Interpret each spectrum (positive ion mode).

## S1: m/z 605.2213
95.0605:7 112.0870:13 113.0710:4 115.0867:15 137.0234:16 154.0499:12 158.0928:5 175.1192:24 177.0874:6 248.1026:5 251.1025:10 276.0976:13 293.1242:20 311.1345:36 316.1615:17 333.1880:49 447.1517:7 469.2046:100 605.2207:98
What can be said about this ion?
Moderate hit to Mirubactin, N=C(N)NCCCC(NC(=O)c1cccc(O)c1O)C(=O)NC(CCCN(C=O)OC(=O)c1cccc(O)c1O)C(=O)O; C26H32N6O11 as [M+H]+. The formula is firmer than the structure. It comes off at 2.4 min.
Fragment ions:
  605.2207: C26H33N6O11+ (precursor)
  469.2046: C19H29N6O8+
  447.1517: C20H23N4O8+
  333.1880: C12H25N6O5+
  276.0976: C13H14N3O4+
  251.1025: C12H15N2O4+
  248.1026: C12H14N3O3+
  177.0874: C6H13N2O4+
  175.1192: C6H15N4O2+
  154.0499: C7H8NO3+
  137.0234: C7H5O3+
  115.0867: C5H11N2O+
  112.0870: C5H10N3+

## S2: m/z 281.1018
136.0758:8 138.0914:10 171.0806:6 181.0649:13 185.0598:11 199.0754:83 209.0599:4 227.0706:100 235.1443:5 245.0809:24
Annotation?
Likely formula C14H16O6 ([M+H]+, ion C14H17O6+). Estimated probability 0.91. It comes off at 2.5 min.
Structure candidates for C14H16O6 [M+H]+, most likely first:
  Juglomycin I, O=C(O)CC(O)CC1CC(=O)c2c(O)cccc2C1O, p=0.34
  not listed, p=0.66
Fragment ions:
  245.0809: C14H13O4+ loss of 2 H2O
  227.0706: C14H11O3+ loss of 3 H2O
  209.0599: C14H9O2+ loss of H8O4
  199.0754: C13H11O2+ loss of CH6O4
  185.0598: C12H9O2+ loss of C2H8O4
  181.0649: C13H9O+
  171.0806: C12H11O+

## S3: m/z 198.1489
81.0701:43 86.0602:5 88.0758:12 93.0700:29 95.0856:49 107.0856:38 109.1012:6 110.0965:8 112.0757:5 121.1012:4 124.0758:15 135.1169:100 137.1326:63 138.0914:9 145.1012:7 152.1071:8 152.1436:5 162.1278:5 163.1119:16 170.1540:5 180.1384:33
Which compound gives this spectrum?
Composition C11H20NO2+; not identified further. Estimated probability 1.00. It comes off at 2.5 min.
Fragment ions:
  180.1384: C11H18NO+ loss of H2O
  170.1540: C10H20NO+ loss of CO
  163.1119: C11H15O+ loss of H2O + NH3
  162.1278: C11H16N+ loss of 2 H2O
  152.1436: C10H18N+ loss of CH2O2
  152.1071: C9H14NO+ loss of C2H6O
  145.1012: C11H13+ loss of 2 H2O + NH3
  138.0914: C8H12NO+ loss of C3H8O
  137.1326: C10H17+ loss of CH3NO2
  135.1169: C10H15+ loss of CH5NO2
  124.0758: C7H10NO+ loss of C4H10O
  121.1012: C9H13+ loss of C2H7NO2
  112.0757: C6H10NO+ loss of C5H10O
  110.0965: C7H12N+ loss of C4H8O2
  109.1012: C8H13+ loss of C3H7NO2
  107.0856: C8H11+ loss of C3H9NO2
  95.0856: C7H11+
  93.0700: C7H9+
  88.0758: C4H10NO+
  86.0602: C4H8NO+
  81.0701: C6H9+

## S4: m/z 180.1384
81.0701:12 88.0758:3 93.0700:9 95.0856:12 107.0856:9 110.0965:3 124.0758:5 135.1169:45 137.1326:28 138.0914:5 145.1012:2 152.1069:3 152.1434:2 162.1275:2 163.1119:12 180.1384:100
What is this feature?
Composition C11H18NO+; not identified further. Estimated probability 1.00. Possibly an in-source product of S3. It comes off at 2.5 min.
Fragment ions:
  180.1384: C11H18NO+ (precursor)
  163.1119: C11H15O+ loss of NH3
  162.1275: C11H16N+ loss of H2O
  152.1434: C10H18N+ loss of CO
  152.1069: C9H14NO+ loss of C2H4
  145.1012: C11H13+ loss of H2O + NH3
  138.0914: C8H12NO+ loss of C3H6
  137.1326: C10H17+ loss of HNCO
  135.1169: C10H15+ loss of CH3NO
  124.0758: C7H10NO+ loss of C4H8
  110.0965: C7H12N+ loss of C4H6O
  107.0856: C8H11+ loss of C3H7NO
  95.0856: C7H11+ loss of C4H7NO
  93.0700: C7H9+ loss of C4H9NO
  88.0758: C4H10NO+ loss of C7H8
  81.0701: C6H9+ loss of C5H9NO

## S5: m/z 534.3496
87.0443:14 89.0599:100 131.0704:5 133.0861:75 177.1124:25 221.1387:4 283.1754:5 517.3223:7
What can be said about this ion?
Likely formula C23H48O12 ([M+NH4]+, ion C23H52NO12+). Likely class: Organooxygen compounds. Estimated probability 0.99. It comes off at 2.5 min.
Structure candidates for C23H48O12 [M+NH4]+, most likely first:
  CC(O)COCCOCCOCCOCCOCCOCCOCCOCCOCCOCCO, p=0.30
  COCCOCCOCCOCCOCCOCCOCCOCCOCCOCCOCCO, p=0.28
  OCCCOCCOCCOCCOCCOCCOCCOCCOCCOCCOCCO, p=0.12
  CC(CO)OCCOCCOCCOCCOCCOCCOCCOCCOCCOCCO (in silico), p=0.03
  not listed, p=0.27
Fragment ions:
  517.3223: C23H49O12+ loss of NH3
  283.1754: C12H27O7+
  221.1387: C10H21O5+
  177.1124: C8H17O4+
  133.0861: C6H13O3+
  131.0704: C6H11O3+
  89.0599: C4H9O2+
  87.0443: C4H7O2+

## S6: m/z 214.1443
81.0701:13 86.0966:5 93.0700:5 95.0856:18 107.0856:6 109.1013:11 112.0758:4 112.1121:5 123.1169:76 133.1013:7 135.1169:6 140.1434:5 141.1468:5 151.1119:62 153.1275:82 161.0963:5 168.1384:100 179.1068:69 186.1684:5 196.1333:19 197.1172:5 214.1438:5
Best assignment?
Likely formula C11H19NO3 ([M+H]+, ion C11H20NO3+). Estimated probability 0.91. It comes off at 2.5 min.
Fragment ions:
  214.1438: C11H20NO3+ (precursor)
  197.1172: C11H17O3+ loss of NH3
  196.1333: C11H18NO2+ loss of H2O
  179.1068: C11H15O2+ loss of H2O + NH3
  168.1384: C10H18NO+ loss of CH2O2
  161.0963: C11H13O+ loss of 2 H2O + NH3
  153.1275: C10H17O+ loss of CH3NO2
  151.1119: C10H15O+ loss of CH5NO2
  140.1434: C9H18N+ loss of C2H2O3
  135.1169: C10H15+ loss of CH5NO3
  133.1013: C10H13+ loss of CH7NO3
  123.1169: C9H15+ loss of C2H5NO3
  112.1121: C7H14N+
  112.0758: C6H10NO+
  109.1013: C8H13+
  107.0856: C8H11+
  95.0856: C7H11+
  93.0700: C7H9+
  86.0966: C5H12N+
  81.0701: C6H9+

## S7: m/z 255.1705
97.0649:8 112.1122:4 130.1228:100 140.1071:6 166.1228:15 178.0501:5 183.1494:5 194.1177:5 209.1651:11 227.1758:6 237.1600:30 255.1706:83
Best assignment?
Likely formula C13H22N2O3 ([M+H]+, ion C13H23N2O3+). Estimated probability 0.76. It comes off at 2.4 min.
Fragment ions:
  255.1706: C13H23N2O3+ (precursor)
  237.1600: C13H21N2O2+ loss of H2O
  227.1758: C12H23N2O2+ loss of CO
  209.1651: C12H21N2O+ loss of CH2O2
  194.1177: C11H16NO2+ loss of C2H7NO
  183.1494: C10H19N2O+ loss of C3H4O2
  166.1228: C10H16NO+ loss of C3H7NO2
  140.1071: C8H14NO+
  130.1228: C7H16NO+
  112.1122: C7H14N+
  97.0649: C6H9O+

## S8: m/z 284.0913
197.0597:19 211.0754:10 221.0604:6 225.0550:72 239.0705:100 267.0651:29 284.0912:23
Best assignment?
Composition C16H14NO4+; not identified further. Estimated probability 0.99. It comes off at 2.5 min.
Fragment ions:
  284.0912: C16H14NO4+ (precursor)
  267.0651: C16H11O4+ loss of NH3
  239.0705: C15H11O3+ loss of CH3NO
  225.0550: C14H9O3+ loss of C2H5NO
  221.0604: C15H9O2+ loss of CH5NO2
  211.0754: C14H11O2+ loss of C2H3NO2
  197.0597: C13H9O2+ loss of C3H5NO2

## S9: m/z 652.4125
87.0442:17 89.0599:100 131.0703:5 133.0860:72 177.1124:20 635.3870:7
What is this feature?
C28H58O15, [M+NH4]+: HO-PEG14-OH or an isomer (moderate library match). OCCOCCOCCOCCOCCOCCOCCOCCOCCOCCOCCOCCOCCOCCO. It comes off at 2.6 min.
Fragment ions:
  635.3870: C28H59O15+ loss of NH3
  177.1124: C8H17O4+
  133.0860: C6H13O3+
  131.0703: C6H11O3+
  89.0599: C4H9O2+
  87.0442: C4H7O2+

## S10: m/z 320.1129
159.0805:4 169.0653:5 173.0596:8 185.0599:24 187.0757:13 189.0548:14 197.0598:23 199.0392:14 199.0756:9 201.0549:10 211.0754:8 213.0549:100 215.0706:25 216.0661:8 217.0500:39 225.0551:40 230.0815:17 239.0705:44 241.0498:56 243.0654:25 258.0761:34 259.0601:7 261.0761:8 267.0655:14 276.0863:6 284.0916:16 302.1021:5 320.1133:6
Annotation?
Likely formula C16H17NO6 ([M+H]+, ion C16H18NO6+). Estimated probability 0.99. It comes off at 2.4 min.
Fragment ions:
  320.1133: C16H18NO6+ (precursor)
  302.1021: C16H16NO5+ loss of H2O
  284.0916: C16H14NO4+ loss of 2 H2O
  276.0863: C14H14NO5+ loss of C2H4O
  267.0655: C16H11O4+ loss of 2 H2O + NH3
  261.0761: C14H13O5+ loss of C2H5NO
  259.0601: C14H11O5+ loss of C2H7NO
  258.0761: C14H12NO4+ loss of C2H6O2
  243.0654: C14H11O4+ loss of C2H7NO2
  241.0498: C14H9O4+ loss of C2H9NO2
  239.0705: C15H11O3+ loss of CH7NO3
  230.0815: C13H12NO3+ loss of C3H6O3
  225.0551: C14H9O3+ loss of C2H9NO3
  217.0500: C12H9O4+
  216.0661: C12H10NO3+
  215.0706: C13H11O3+
  213.0549: C13H9O3+
  211.0754: C14H11O2+
  201.0549: C12H9O3+
  199.0756: C13H11O2+
  199.0392: C12H7O3+
  197.0598: C13H9O2+
  189.0548: C11H9O3+
  187.0757: C12H11O2+
  185.0599: C12H9O2+
  173.0596: C11H9O2+
  169.0653: C12H9O+
  159.0805: C11H11O+

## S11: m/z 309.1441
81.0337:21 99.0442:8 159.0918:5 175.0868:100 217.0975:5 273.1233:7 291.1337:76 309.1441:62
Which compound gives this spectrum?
Likely formula C15H20N2O5 ([M+H]+, ion C15H21N2O5+). Estimated probability 0.99. It comes off at 2.4 min.
Structure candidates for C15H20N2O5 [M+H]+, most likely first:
  Cc1cc2ncc(=O)n(CC(O)C(O)C(O)CO)c2cc1C, p=0.44
  not listed, p=0.56
Fragment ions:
  309.1441: C15H21N2O5+ (precursor)
  291.1337: C15H19N2O4+ loss of H2O
  273.1233: C15H17N2O3+ loss of 2 H2O
  217.0975: C12H13N2O2+ loss of C3H8O3
  175.0868: C10H11N2O+
  159.0918: C10H11N2+
  99.0442: C5H7O2+
  81.0337: C5H5O+

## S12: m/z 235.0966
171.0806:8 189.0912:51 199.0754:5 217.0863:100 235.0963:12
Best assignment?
Likely formula C13H14O4 ([M+H]+, ion C13H15O4+). Estimated probability 0.96. It comes off at 2.4 min.
Fragment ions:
  235.0963: C13H15O4+ (precursor)
  217.0863: C13H13O3+ loss of H2O
  199.0754: C13H11O2+ loss of 2 H2O
  189.0912: C12H13O2+ loss of CH2O2
  171.0806: C12H11O+ loss of CH2O2 + H2O

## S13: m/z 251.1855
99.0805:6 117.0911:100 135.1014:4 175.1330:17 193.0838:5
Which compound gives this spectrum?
Likely formula C12H26O5 ([M+H]+, ion C12H27O5+). Estimated probability 0.99. It comes off at 2.4 min.
Structure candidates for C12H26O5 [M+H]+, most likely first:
  CC(O)COCC(C)OC(C)COCC(C)O, p=0.29
  Tetrapropylene glycol, CC(O)COC(C)COC(C)COC(C)CO, p=0.18
  CC(O)COC(C)COCC(C)OCC(C)O, p=0.17
  1-[2-[2-(2-hydroxypropoxy)propoxy]propoxy]propan-2-ol, CC(O)COCC(C)OCC(C)OCC(C)O, p=0.09
  3-[3-[3-(3-hydroxypropoxy)propoxy]propoxy]propan-1-ol, OCCCOCCCOCCCOCCCO, p=0.09
  not listed, p=0.18
Fragment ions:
  175.1330: C9H19O3+ loss of C3H8O2
  135.1014: C6H15O3+
  117.0911: C6H13O2+
  99.0805: C6H11O+

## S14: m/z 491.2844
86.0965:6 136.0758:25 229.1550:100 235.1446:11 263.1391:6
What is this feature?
Composition C25H39N4O6+; not identified further. Likely class: Carboxylic acids and derivatives. Estimated probability 0.99. It comes off at 2.5 min.
Fragment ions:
  263.1391: C14H19N2O3+
  235.1446: C13H19N2O2+
  229.1550: C11H21N2O3+
  136.0758: C8H10NO+
  86.0965: C5H12N+

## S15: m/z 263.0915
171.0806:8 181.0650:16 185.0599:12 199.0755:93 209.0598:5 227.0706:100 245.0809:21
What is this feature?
Composition C14H15O5+; not identified further. May be an in-source fragment. Estimated probability 0.99. It comes off at 2.5 min.
Fragment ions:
  245.0809: C14H13O4+ loss of H2O
  227.0706: C14H11O3+ loss of 2 H2O
  209.0598: C14H9O2+ loss of 3 H2O
  199.0755: C13H11O2+ loss of CH2O2 + H2O
  185.0599: C12H9O2+ loss of C2H6O3
  181.0650: C13H9O+ loss of CH6O4
  171.0806: C12H11O+ loss of C2H4O4

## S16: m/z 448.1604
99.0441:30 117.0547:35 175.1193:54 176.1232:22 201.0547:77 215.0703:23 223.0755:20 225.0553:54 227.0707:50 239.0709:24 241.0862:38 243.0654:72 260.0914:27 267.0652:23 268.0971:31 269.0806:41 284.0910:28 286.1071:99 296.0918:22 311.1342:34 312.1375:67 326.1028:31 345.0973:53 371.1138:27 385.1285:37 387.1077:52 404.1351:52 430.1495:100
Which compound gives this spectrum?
Level 4: C22H26NO9+. It comes off at 2.5 min.
Fragment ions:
  430.1495: C22H24NO8+ loss of H2O
  404.1351: C20H22NO8+ loss of C2H4O
  387.1077: C20H19O8+ loss of C2H7NO
  385.1285: C21H21O7+ loss of CH5NO2
  371.1138: C20H19O7+ loss of C2H7NO2
  345.0973: C18H17O7+
  326.1028: C18H16NO5+
  312.1375: C19H20O4+•
  296.0918: C17H14NO4+
  286.1071: C16H16NO4+
  284.0910: C16H14NO4+
  269.0806: C16H13O4+
  268.0971: C16H14NO3+
  267.0652: C16H11O4+
  260.0914: C14H14NO4+
  243.0654: C14H11O4+
  241.0862: C15H13O3+
  239.0709: C15H11O3+
  227.0707: C14H11O3+
  225.0553: C14H9O3+
  223.0755: C15H11O2+
  215.0703: C13H11O3+
  201.0547: C12H9O3+
  117.0547: C5H9O3+
  99.0441: C5H7O2+

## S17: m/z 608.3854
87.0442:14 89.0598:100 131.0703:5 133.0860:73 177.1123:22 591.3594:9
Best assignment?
C26H54O14, [M+NH4]+: HO-PEG13-OH or an isomer (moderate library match). OCCOCCOCCOCCOCCOCCOCCOCCOCCOCCOCCOCCOCCO. It comes off at 2.5 min.
Fragment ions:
  177.1123: C8H17O4+
  133.0860: C6H13O3+
  89.0598: C4H9O2+
  87.0442: C4H7O2+

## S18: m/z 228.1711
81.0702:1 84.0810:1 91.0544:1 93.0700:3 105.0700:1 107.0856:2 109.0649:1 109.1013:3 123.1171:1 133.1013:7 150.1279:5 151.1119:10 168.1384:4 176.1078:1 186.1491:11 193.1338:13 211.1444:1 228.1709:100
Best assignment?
Best ion formula, uncertain: C11H22N3O2+. Estimated probability 0.77. It comes off at 2.5 min.
Fragment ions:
  228.1709: C11H22N3O2+ (precursor)
  211.1444: C11H19N2O2+ loss of NH3
  193.1338: C11H17N2O+ loss of H2O + NH3
  186.1491: C10H20NO2+ loss of CH2N2
  168.1384: C10H18NO+ loss of CH4N2O
  151.1119: C10H15O+ loss of CH7N3O
  150.1279: C10H16N+ loss of CH6N2O2
  133.1013: C10H13+ loss of CH9N3O2
  123.1171: C9H15+
  109.1013: C8H13+
  109.0649: C7H9O+
  107.0856: C8H11+
  105.0700: C8H9+
  93.0700: C7H9+
  91.0544: C7H7+
  84.0810: C5H10N+
  81.0702: C6H9+

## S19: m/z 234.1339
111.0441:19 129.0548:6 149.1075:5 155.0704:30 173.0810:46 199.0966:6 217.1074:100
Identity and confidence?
Composition C10H20NO5+; not identified further. Estimated probability 1.00. It comes off at 2.4 min.
Fragment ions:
  217.1074: C10H17O5+ loss of NH3
  199.0966: C10H15O4+ loss of H2O + NH3
  173.0810: C8H13O4+ loss of C2H7NO
  155.0704: C8H11O3+ loss of C2H9NO2
  129.0548: C6H9O3+
  111.0441: C6H7O2+

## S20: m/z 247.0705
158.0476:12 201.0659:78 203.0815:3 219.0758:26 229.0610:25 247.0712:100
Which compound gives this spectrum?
Likely formula C12H10N2O4 ([M+H]+, ion C12H11N2O4+). Estimated probability 0.96. It comes off at 2.5 min.
Structure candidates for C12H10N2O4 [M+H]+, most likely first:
  Dipyrimicin A, COc1cc(C(=O)O)nc(-c2ccccn2)c1O, p=0.38
  COc1cccc2c1OCc1nc(C(=O)O)cn1-2, p=0.05
  COc1ccc2c(c1)-c1n[nH]c(C(=O)O)c1CO2, p=0.03
  COC1=CC(=O)c2nc(C(=O)O)cc(C)c2C1=N (in silico), p=0.03
  not listed, p=0.51
Fragment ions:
  247.0712: C12H11N2O4+ (precursor)
  229.0610: C12H9N2O3+ loss of H2O
  219.0758: C11H11N2O3+ loss of CO
  203.0815: C11H11N2O2+ loss of CO2
  201.0659: C11H9N2O2+ loss of CH2O2
  158.0476: C9H6N2O+•

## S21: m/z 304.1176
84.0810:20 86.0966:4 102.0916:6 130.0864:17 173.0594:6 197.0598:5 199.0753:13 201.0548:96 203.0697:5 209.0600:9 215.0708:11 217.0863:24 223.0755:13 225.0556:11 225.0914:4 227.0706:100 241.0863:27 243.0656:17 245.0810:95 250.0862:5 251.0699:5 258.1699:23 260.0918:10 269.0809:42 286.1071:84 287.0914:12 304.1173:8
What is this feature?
Likely formula C16H17NO5 ([M+H]+, ion C16H18NO5+). Estimated probability 0.97. It comes off at 2.6 min.
Structure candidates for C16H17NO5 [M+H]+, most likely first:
  CC1OC(CC(N)=O)CC2C(=O)c3cccc(O)c3C(=O)C12 (in silico), p=0.16
  not listed, p=0.84
Fragment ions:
  304.1173: C16H18NO5+ (precursor)
  287.0914: C16H15O5+ loss of NH3
  286.1071: C16H16NO4+ loss of H2O
  269.0809: C16H13O4+ loss of H2O + NH3
  260.0918: C14H14NO4+ loss of C2H4O
  251.0699: C16H11O3+ loss of 2 H2O + NH3
  250.0862: C16H12NO2+ loss of 3 H2O
  245.0810: C14H13O4+ loss of C2H5NO
  243.0656: C14H11O4+ loss of C2H7NO
  241.0863: C15H13O3+ loss of CH5NO2
  227.0706: C14H11O3+ loss of C2H7NO2
  225.0914: C15H13O2+ loss of CH5NO3
  225.0556: C14H9O3+ loss of C2H9NO2
  223.0755: C15H11O2+ loss of CH7NO3
  217.0863: C13H13O3+ loss of C3H5NO2
  215.0708: C13H11O3+ loss of C3H7NO2
  209.0600: C14H9O2+ loss of C2H9NO3
  203.0697: C12H11O3+
  201.0548: C12H9O3+
  199.0753: C13H11O2+
  197.0598: C13H9O2+
  173.0594: C11H9O2+
  130.0864: C6H12NO2+
  102.0916: C5H12NO+
  86.0966: C5H12N+
  84.0810: C5H10N+

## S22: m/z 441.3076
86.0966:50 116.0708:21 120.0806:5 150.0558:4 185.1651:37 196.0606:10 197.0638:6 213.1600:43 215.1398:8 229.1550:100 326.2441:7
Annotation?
Likely formula C22H40N4O5 ([M+H]+, ion C22H41N4O5+). Estimated probability 0.98. It comes off at 2.6 min.
Fragment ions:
  326.2441: C17H32N3O3+
  229.1550: C11H21N2O3+
  215.1398: C10H19N2O3+
  213.1600: C11H21N2O2+
  196.0606: C9H10NO4+
  185.1651: C10H21N2O+
  150.0558: C8H8NO2+
  120.0806: C8H10N+
  116.0708: C5H10NO2+
  86.0966: C5H12N+

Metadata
Source: Amycolatopsis
Mass spectrometer: Q-Exactive
Preparation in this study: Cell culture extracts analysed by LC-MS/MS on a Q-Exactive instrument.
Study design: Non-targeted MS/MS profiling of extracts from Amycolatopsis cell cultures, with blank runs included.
Method: Q-Exactive LC-MS/MS
Material: cell culture extract
Study: Amycolatopsis Extracts
Accession: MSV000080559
